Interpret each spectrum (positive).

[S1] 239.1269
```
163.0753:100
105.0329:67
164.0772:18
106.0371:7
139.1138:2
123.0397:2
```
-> Ion C13H19O4+, likely [M+H]+ of C13H18O4; structure open. (p = 0.99). RT 233 s.
Structure candidates for C13H18O4 [M+H]+, most likely first: 1-(2-hydroxypropoxy)propan-2-yl benzoate, CC(O)COCC(C)OC(=O)c1ccccc1, p=30% | 3-(3-hydroxypropoxy)propyl benzoate, O=C(OCCCOCCCO)c1ccccc1, p=12% | 2-(2-hydroxypropoxy)propyl benzoate, CC(O)COC(C)COC(=O)c1ccccc1, p=6% | 1-(1-hydroxypropan-2-yloxy)propan-2-yl benzoate, CC(CO)OCC(C)OC(=O)c1ccccc1, p=6% | 2-(1-hydroxypropan-2-yloxy)propyl benzoate, CC(CO)OC(C)COC(=O)c1ccccc1, p=3% | not listed, p=43%
Peak assignments: 105.0329 = C7H5O+ | 163.0753 = C10H11O2+

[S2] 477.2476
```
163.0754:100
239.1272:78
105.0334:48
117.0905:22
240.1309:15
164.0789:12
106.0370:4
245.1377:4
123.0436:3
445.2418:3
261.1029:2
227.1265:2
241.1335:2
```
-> The ion is C26H37O8+. Likely class: Benzene and substituted derivatives. (p = 0.99). RT 244 s.
Peak assignments: 105.0334 = C7H5O+ | 117.0905 = C6H13O2+ | 163.0754 = C10H11O2+ | 239.1272 = C13H19O4+

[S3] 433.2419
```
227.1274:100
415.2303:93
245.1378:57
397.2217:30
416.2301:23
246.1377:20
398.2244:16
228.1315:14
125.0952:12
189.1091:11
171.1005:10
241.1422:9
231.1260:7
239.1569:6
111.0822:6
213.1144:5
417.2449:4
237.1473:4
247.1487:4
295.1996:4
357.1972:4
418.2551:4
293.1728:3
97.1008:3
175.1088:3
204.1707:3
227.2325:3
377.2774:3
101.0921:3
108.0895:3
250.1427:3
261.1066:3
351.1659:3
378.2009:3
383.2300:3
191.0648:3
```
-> Best ion formula, uncertain: C21H37O9+. RT 259 s.
Peak assignments: 125.0952 = C8H13O+ | 171.1005 = C9H15O3+ | 189.1091 = C9H17O4+ | 227.1274 = C12H19O4+ | 241.1422 = C13H21O4+ | 245.1378 = C12H21O5+ | 397.2217 = C21H33O7+ | 415.2303 = C21H35O8+

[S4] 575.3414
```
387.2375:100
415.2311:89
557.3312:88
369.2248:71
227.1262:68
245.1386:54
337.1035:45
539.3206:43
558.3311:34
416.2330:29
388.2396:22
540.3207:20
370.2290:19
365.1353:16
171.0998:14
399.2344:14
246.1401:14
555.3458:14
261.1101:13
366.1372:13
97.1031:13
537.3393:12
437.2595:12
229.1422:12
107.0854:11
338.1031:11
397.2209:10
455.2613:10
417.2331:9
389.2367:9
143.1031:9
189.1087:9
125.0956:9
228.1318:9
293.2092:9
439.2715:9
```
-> Ion C29H51O11+, likely [M+H]+ of C29H50O11; structure open. Likely class: Glycerolipids. (p = 0.93). RT 305 s.
Peak assignments: 107.0854 = C8H11+ | 125.0956 = C8H13O+ | 171.0998 = C9H15O3+ | 227.1262 = C12H19O4+ | 229.1422 = C12H21O4+ | 245.1386 = C12H21O5+ | 261.1101 = C15H17O4+ | 293.2092 = C18H29O3+ | 369.2248 = C20H33O6+ | 387.2375 = C20H35O7+ | 397.2209 = C21H33O7+ | 399.2344 = C21H35O7+ | 415.2311 = C21H35O8+ | 439.2715 = C24H39O7+ | 455.2613 = C24H39O8+ | 539.3206 = C29H47O9+ | 557.3312 = C29H49O10+

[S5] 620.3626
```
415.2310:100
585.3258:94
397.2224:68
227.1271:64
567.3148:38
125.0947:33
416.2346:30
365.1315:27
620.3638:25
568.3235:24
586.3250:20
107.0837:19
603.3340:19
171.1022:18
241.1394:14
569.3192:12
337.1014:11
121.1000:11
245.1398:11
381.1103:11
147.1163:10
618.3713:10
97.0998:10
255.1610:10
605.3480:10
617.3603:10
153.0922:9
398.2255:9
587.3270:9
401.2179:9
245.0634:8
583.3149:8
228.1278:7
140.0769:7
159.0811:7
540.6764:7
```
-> The ion is C30H54NO12+. (p = 0.97). RT 312 s.
Peak assignments: 97.0998 = C7H13+ | 107.0837 = C8H11+ | 121.1000 = C9H13+ | 125.0947 = C8H13O+ | 147.1163 = C11H15+ | 159.0811 = C11H11O+ | 171.1022 = C9H15O3+ | 227.1271 = C12H19O4+ | 241.1394 = C13H21O4+ | 245.0634 = C10H13O7+ | 397.2224 = C21H33O7+ | 401.2179 = C20H33O8+ | 415.2310 = C21H35O8+ | 567.3148 = C30H47O10+ | 585.3258 = C30H49O11+ | 586.3250 = C29H48NO11+ | 603.3340 = C30H51O12+ | 620.3638 = C30H54NO12+ precursor

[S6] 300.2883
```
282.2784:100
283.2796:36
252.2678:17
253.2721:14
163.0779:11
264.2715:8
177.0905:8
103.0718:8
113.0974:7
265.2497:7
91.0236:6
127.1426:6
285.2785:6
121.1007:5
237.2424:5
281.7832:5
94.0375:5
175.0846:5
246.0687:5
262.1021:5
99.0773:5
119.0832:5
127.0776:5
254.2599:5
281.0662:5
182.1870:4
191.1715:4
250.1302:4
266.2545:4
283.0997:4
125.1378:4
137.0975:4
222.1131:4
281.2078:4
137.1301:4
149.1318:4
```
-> The ion is C18H38NO2+. (p = 0.99). RT 320 s.
Peak assignments: 113.0974 = C7H13O+ | 119.0832 = C9H11+ | 121.1007 = C9H13+ | 137.1301 = C10H17+ | 149.1318 = C11H17+ | 252.2678 = C17H34N+ | 265.2497 = C18H33O+ | 282.2784 = C18H36NO+

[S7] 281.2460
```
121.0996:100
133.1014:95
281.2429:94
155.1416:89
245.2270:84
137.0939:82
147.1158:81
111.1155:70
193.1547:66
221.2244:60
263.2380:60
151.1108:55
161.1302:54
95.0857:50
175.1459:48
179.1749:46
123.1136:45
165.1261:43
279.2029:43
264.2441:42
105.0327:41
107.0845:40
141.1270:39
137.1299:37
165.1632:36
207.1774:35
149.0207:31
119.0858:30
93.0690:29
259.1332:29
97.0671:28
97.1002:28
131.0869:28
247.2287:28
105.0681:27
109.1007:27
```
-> The ion is C18H33O2+. (p = 0.92). RT 326 s.
Peak assignments: 93.0690 = C7H9+ | 95.0857 = C7H11+ | 97.1002 = C7H13+ | 105.0681 = C8H9+ | 107.0845 = C8H11+ | 109.1007 = C8H13+ | 111.1155 = C8H15+ | 119.0858 = C9H11+ | 121.0996 = C9H13+ | 133.1014 = C10H13+ | 137.0939 = C9H13O+ | 137.1299 = C10H17+ | 141.1270 = C9H17O+ | 147.1158 = C11H15+ | 151.1108 = C10H15O+ | 155.1416 = C10H19O+ | 165.1261 = C11H17O+ | 165.1632 = C12H21+ | 221.2244 = C16H29+ | 245.2270 = C18H29+ | 263.2380 = C18H31O+ | 281.2429 = C18H33O2+ precursor

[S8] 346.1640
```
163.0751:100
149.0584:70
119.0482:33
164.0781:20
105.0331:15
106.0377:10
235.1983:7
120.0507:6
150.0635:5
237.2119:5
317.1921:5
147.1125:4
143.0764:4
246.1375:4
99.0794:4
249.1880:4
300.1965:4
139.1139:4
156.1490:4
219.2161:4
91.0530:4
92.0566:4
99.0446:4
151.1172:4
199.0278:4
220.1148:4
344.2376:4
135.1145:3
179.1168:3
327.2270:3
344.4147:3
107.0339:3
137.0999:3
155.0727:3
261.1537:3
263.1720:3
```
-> Ion C19H24NO5+, likely [M+NH4]+ of C19H20O5; structure open. Likely class: Benzene and substituted derivatives. (p = 0.94). RT 342 s.
Structure candidates for C19H20O5 [M+NH4]+, most likely first: 2-(2-benzoyloxyethoxy)ethyl 4-methylbenzoate, Cc1ccc(C(=O)OCCOCCOC(=O)c2ccccc2)cc1, p=40% | not listed, p=60%
Peak assignments: 105.0331 = C7H5O+ | 119.0482 = C8H7O+ | 149.0584 = C9H9O2+ | 163.0751 = C10H11O2+

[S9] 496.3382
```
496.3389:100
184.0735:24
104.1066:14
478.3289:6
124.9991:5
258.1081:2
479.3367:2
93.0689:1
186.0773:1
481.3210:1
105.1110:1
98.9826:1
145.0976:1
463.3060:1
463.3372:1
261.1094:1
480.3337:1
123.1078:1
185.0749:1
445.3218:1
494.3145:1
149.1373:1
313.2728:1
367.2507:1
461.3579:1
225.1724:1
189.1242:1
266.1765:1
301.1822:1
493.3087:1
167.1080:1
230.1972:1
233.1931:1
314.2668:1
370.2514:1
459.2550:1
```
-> The ion is C24H51NO7P+. (p = 0.99). RT 350 s.
Peak assignments: 93.0689 = C7H9+ | 98.9826 = H4O4P+ | 104.1066 = C5H14NO+ | 124.9991 = C2H6O4P+ | 478.3289 = C24H49NO6P+ | 496.3389 = C24H51NO7P+ precursor

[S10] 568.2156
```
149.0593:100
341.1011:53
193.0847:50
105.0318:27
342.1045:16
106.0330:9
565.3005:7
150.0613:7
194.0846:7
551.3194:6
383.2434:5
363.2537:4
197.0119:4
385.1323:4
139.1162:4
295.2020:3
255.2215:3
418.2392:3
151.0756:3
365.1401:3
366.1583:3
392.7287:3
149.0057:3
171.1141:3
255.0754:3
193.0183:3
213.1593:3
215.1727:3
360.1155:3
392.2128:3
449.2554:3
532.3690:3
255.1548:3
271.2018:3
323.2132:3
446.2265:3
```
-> Ion C30H34NO10+, likely [M+NH4]+ of C30H30O10; structure open. Likely class: Benzene and substituted derivatives. (p = 0.94). RT 361 s.
Structure candidates for C30H30O10 [M+NH4]+, most likely first: O=C(OCCOCCOC(=O)c1ccc(C(=O)OCCOCCOC(=O)c2ccccc2)cc1)c1ccccc1 (in silico), p=13% | O=C(OCCOCCOC(=O)c1ccccc1C(=O)OCCOCCOC(=O)c1ccccc1)c1ccccc1 (in silico), p=7% | not listed, p=80%
Peak assignments: 105.0318 = C7H5O+ | 149.0593 = C9H9O2+ | 193.0847 = C11H13O3+ | 341.1011 = C19H17O6+

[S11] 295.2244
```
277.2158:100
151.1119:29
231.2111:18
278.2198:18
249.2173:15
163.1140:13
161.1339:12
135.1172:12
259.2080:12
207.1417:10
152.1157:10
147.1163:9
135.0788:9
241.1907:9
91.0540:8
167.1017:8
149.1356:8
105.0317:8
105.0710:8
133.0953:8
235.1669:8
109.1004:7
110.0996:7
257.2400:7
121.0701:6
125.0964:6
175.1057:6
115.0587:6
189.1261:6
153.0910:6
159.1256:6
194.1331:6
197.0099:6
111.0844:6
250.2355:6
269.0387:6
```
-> The ion is C18H31O3+. (p = 0.98). RT 366 s.
Peak assignments: 91.0540 = C7H7+ | 105.0317 = C7H5O+ | 105.0710 = C8H9+ | 109.1004 = C8H13+ | 125.0964 = C8H13O+ | 135.0788 = C9H11O+ | 135.1172 = C10H15+ | 147.1163 = C11H15+ | 151.1119 = C10H15O+ | 153.0910 = C9H13O2+ | 231.2111 = C17H27+ | 235.1669 = C15H23O2+ | 249.2173 = C17H29O+ | 277.2158 = C18H29O2+

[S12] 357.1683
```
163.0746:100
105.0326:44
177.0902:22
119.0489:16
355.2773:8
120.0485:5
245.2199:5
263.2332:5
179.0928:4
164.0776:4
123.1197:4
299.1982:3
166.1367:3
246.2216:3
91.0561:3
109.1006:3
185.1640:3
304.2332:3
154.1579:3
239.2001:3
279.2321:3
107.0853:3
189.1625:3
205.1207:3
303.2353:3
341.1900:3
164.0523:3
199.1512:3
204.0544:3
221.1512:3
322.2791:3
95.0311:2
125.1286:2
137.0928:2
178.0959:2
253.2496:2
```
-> Ion C21H25O5+, likely [M+H]+ of C21H24O5; structure open. (p = 0.93). RT 381 s.
Peak assignments: 105.0326 = C7H5O+ | 119.0489 = C8H7O+ | 163.0746 = C10H11O2+ | 177.0902 = C11H13O2+

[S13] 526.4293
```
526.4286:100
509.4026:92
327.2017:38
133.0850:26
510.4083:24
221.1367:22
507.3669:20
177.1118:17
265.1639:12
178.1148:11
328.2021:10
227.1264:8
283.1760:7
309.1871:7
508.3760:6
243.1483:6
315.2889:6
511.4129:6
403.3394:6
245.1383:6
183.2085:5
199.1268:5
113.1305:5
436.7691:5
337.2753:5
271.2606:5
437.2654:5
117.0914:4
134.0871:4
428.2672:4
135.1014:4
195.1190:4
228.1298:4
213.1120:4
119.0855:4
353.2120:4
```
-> Ion C27H60NO8+, likely [M+NH4]+ of C27H56O8; structure open. Likely class: Organooxygen compounds. (p = 0.91). RT 395 s.
Structure candidates for C27H56O8 [M+NH4]+, most likely first: CC(C)CCCCCCCCCCOCCOCCOCCOCCOCCOCCOCCO, p=15% | CCCCCCCCCCCCCOCCOCCOCCOCCOCCOCCOCCO, p=13% | not listed, p=72%
Peak assignments: 113.1305 = C8H17+ | 117.0914 = C6H13O2+ | 119.0855 = C9H11+ | 135.1014 = C6H15O3+ | 183.2085 = C13H27+ | 213.1120 = C11H17O4+ | 227.1264 = C12H19O4+ | 245.1383 = C12H21O5+ | 265.1639 = C12H25O6+ | 271.2606 = C17H35O2+ | 327.2017 = C14H31O8+ | 509.4026 = C27H57O8+ | 526.4286 = C27H60NO8+ precursor

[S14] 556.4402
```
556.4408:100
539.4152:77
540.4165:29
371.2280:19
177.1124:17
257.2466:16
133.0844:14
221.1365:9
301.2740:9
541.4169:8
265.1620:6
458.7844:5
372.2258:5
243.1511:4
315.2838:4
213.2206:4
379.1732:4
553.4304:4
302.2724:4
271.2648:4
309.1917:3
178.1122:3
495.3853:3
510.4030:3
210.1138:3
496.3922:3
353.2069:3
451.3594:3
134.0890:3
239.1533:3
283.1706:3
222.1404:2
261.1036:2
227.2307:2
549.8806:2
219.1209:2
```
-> Ion C28H62NO9+, likely [M+NH4]+ of C28H58O9; structure open. (p = 0.97). RT 397 s.
Structure candidates for C28H58O9 [M+NH4]+, most likely first: Octaethylene glycol monododecyl ether, CCCCCCCCCCCCOCCOCCOCCOCCOCCOCCOCCOCCO, p=46% | not listed, p=54%
Peak assignments: 133.0844 = C6H13O3+ | 177.1124 = C8H17O4+ | 213.2206 = C14H29O+ | 221.1365 = C10H21O5+ | 257.2466 = C16H33O2+ | 265.1620 = C12H25O6+ | 271.2648 = C17H35O2+ | 301.2740 = C18H37O3+ | 371.2280 = C16H35O9+ | 495.3853 = C26H55O8+ | 510.4030 = C26H56NO8+ | 539.4152 = C28H59O9+

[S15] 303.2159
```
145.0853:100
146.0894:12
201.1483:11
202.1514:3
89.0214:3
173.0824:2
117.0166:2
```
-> Ion C16H31O5+, likely [M+H]+ of C16H30O5; structure open. (p = 0.98). RT 402 s.
Structure candidates for C16H30O5 [M+H]+, most likely first: dibutyl 2-butoxybutanedioate, CCCCOC(=O)CC(OCCCC)C(=O)OCCCC, p=50% | bis(2-methylpropyl) 2-(2-methylpropoxy)butanedioate, CC(C)COC(=O)CC(OCC(C)C)C(=O)OCC(C)C, p=15% | not listed, p=35%
Peak assignments: 145.0853 = C7H13O3+ | 201.1483 = C11H21O3+

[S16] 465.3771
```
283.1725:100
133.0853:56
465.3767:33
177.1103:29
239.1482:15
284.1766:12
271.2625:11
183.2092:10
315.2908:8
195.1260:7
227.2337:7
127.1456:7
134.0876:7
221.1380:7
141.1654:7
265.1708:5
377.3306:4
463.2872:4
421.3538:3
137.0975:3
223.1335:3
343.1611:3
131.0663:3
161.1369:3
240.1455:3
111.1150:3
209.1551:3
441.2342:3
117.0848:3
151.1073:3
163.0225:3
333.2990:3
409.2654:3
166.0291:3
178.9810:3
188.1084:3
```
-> Ion C25H53O7+, likely [M+H]+ of C25H52O7; structure open. (p = 0.93). RT 406 s.
Structure candidates for C25H52O7 [M+H]+, most likely first: CCCCCCCCCCCCCOCCOCCOCCOCCOCCOCCO, p=8% | CCCCCCCCC(CCCC)OCCOCCOCCOCCOCCOCCO, p=4% | CCCCCCCC(CCCCC)OCCOCCOCCOCCOCCOCCO, p=4% | CCCCCCCCCCCC(C)OCCOCCOCCOCCOCCOCCO (in silico), p=3% | not listed, p=81%
Peak assignments: 127.1456 = C9H19+ | 183.2092 = C13H27+ | 227.2337 = C15H31O+ | 239.1482 = C10H23O6+ | 271.2625 = C17H35O2+ | 283.1725 = C12H27O7+ | 315.2908 = C19H39O3+ | 465.3767 = C25H53O7+ precursor

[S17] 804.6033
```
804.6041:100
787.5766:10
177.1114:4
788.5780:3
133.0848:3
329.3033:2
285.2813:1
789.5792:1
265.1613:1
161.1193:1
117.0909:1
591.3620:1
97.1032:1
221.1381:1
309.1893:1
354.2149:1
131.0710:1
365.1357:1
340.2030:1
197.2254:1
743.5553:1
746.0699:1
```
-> Ion C40H86NO14+, likely [M+NH4]+ of C40H82O14; structure open. (p = 0.93). RT 433 s.
Structure candidates for C40H82O14 [M+NH4]+, most likely first: CCCCCCCCCCCCCCOCCOCCOCCOCCOCCOCCOCCOCCOCCOCCOCCOCCOCCO, p=41% | not listed, p=59%
Peak assignments: 117.0909 = C6H13O2+ | 131.0710 = C6H11O3+ | 133.0848 = C6H13O3+ | 177.1114 = C8H17O4+ | 197.2254 = C14H29+ | 221.1381 = C10H21O5+ | 265.1613 = C12H25O6+ | 309.1893 = C14H29O7+ | 329.3033 = C20H41O3+ | 340.2030 = C25H26N+ | 591.3620 = C26H55O14+ | 743.5553 = C38H79O13+ | 787.5766 = C40H83O14+ | 804.6041 = C40H86NO14+ precursor

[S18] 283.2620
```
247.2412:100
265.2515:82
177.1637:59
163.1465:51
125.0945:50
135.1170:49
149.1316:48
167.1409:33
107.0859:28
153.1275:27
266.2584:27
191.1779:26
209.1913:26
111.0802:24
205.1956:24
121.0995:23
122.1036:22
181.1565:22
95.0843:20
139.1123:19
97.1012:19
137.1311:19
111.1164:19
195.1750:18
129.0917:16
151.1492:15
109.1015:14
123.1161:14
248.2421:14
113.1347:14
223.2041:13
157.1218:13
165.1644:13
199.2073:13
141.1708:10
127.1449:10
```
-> Ion C18H35O2+, likely [M+H]+ of C18H34O2; structure open. (p = 0.99). RT 465 s.
Peak assignments: 95.0843 = C7H11+ | 97.1012 = C7H13+ | 107.0859 = C8H11+ | 109.1015 = C8H13+ | 111.0802 = C7H11O+ | 111.1164 = C8H15+ | 121.0995 = C9H13+ | 123.1161 = C9H15+ | 125.0945 = C8H13O+ | 129.0917 = C7H13O2+ | 135.1170 = C10H15+ | 137.1311 = C10H17+ | 139.1123 = C9H15O+ | 149.1316 = C11H17+ | 153.1275 = C10H17O+ | 157.1218 = C9H17O2+ | 165.1644 = C12H21+ | 167.1409 = C11H19O+ | 181.1565 = C12H21O+ | 195.1750 = C13H23O+ | 205.1956 = C15H25+ | 209.1913 = C14H25O+ | 223.2041 = C15H27O+ | 247.2412 = C18H31+ | 265.2515 = C18H33O+

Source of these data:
Species: Homo sapiens
Instrument: maXis
Preparation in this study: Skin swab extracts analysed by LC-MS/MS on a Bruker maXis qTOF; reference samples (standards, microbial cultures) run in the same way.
Sample metadata: material: skin swab
Title: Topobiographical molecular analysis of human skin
